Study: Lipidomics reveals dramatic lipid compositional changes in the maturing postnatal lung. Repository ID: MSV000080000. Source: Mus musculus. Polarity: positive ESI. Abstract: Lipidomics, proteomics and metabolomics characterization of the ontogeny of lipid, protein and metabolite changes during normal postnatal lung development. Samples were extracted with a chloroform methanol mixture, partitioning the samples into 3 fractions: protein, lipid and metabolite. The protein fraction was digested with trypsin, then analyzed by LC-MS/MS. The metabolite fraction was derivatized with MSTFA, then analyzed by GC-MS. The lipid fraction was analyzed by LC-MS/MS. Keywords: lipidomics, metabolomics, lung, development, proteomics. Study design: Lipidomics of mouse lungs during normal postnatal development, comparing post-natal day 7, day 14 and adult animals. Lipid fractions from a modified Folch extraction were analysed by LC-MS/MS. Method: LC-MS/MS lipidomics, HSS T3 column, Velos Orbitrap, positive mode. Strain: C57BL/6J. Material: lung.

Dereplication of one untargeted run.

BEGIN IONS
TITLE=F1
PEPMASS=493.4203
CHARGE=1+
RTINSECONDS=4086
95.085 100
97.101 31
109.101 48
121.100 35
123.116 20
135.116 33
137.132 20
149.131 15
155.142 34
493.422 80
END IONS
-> Ion formula C31H57O4+; adduct and structure open. Class: Glycerolipids.
Annotated peaks: 493.422 C31H57O4+ (precursor); 155.142 C10H19O+; 149.131 C11H17+; 137.132 C10H17+; 135.116 C10H15+; 123.116 C9H15+; 121.100 C9H13+; 109.101 C8H13+; 97.101 C7H13+; 95.085 C7H11+

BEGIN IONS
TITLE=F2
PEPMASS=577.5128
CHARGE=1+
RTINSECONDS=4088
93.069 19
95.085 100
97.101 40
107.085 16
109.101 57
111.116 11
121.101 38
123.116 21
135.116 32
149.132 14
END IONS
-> Likely formula C37H70O5 ([M+H-H2O]+, ion C37H69O4+).
Annotated peaks: 149.132 C11H17+; 135.116 C10H15+; 123.116 C9H15+; 121.101 C9H13+; 111.116 C8H15+; 109.101 C8H13+; 107.085 C8H11+; 97.101 C7H13+; 95.085 C7H11+; 93.069 C7H9+

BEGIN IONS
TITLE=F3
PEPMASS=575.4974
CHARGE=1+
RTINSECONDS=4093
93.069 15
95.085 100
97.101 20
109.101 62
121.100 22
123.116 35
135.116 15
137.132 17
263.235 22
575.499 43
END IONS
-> Likely formula C37H68O5 ([M+H-H2O]+, ion C37H67O4+). Class: Glycerolipids.
Annotated peaks: 575.499 C37H67O4+ (precursor); 263.235 C18H31O+; 137.132 C10H17+; 135.116 C10H15+; 123.116 C9H15+; 121.100 C9H13+; 109.101 C8H13+; 97.101 C7H13+; 95.085 C7H11+; 93.069 C7H9+

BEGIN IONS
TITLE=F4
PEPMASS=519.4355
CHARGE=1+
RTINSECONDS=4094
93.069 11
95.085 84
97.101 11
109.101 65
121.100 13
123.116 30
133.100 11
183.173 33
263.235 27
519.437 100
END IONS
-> Ion formula C33H59O4+; adduct and structure open. Class: Glycerolipids.
Annotated peaks: 519.437 C33H59O4+ (precursor); 263.235 C18H31O+; 183.173 C12H23O+; 133.100 C10H13+; 123.116 C9H15+; 121.100 C9H13+; 109.101 C8H13+; 97.101 C7H13+; 95.085 C7H11+; 93.069 C7H9+

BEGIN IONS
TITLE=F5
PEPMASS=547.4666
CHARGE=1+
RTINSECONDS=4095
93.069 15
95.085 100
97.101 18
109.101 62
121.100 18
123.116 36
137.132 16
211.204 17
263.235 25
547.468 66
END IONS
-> Ion formula C35H63O4+; adduct and structure open. Class: Glycerolipids.
Annotated peaks: 547.468 C35H63O4+ (precursor); 263.235 C18H31O+; 211.204 C14H27O+; 137.132 C10H17+; 123.116 C9H15+; 121.100 C9H13+; 109.101 C8H13+; 97.101 C7H13+; 95.085 C7H11+; 93.069 C7H9+

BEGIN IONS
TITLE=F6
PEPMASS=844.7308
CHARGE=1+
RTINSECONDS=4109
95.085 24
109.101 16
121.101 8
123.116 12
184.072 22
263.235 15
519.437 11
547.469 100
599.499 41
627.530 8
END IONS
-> [M+NH4]+ of TG 50:4, C53H94O6 (rule-based lipid annotation).
Annotated peaks: 627.530 C41H71O4+; 599.499 C39H67O4+; 547.469 C35H63O4+; 519.437 C33H59O4+; 263.235 C18H31O+; 123.116 C9H15+; 121.101 C9H13+; 109.101 C8H13+; 95.085 C7H11+

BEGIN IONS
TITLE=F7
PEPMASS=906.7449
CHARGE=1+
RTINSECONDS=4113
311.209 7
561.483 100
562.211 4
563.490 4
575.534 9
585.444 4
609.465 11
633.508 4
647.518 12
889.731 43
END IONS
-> Ion formula probably C58H100NO6+.
Annotated peaks: 647.518 C40H71O6+; 575.534 C38H71O3+; 561.483 C36H65O4+

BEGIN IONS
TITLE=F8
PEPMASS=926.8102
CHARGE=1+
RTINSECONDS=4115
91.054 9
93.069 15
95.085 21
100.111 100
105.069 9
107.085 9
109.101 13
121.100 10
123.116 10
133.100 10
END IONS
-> Ion formula C59H108NO6+; adduct and structure open. Class: Glycerolipids.
Annotated peaks: 133.100 C10H13+; 123.116 C9H15+; 121.100 C9H13+; 109.101 C8H13+; 107.085 C8H11+; 105.069 C8H9+; 95.085 C7H11+; 93.069 C7H9+; 91.054 C7H7+
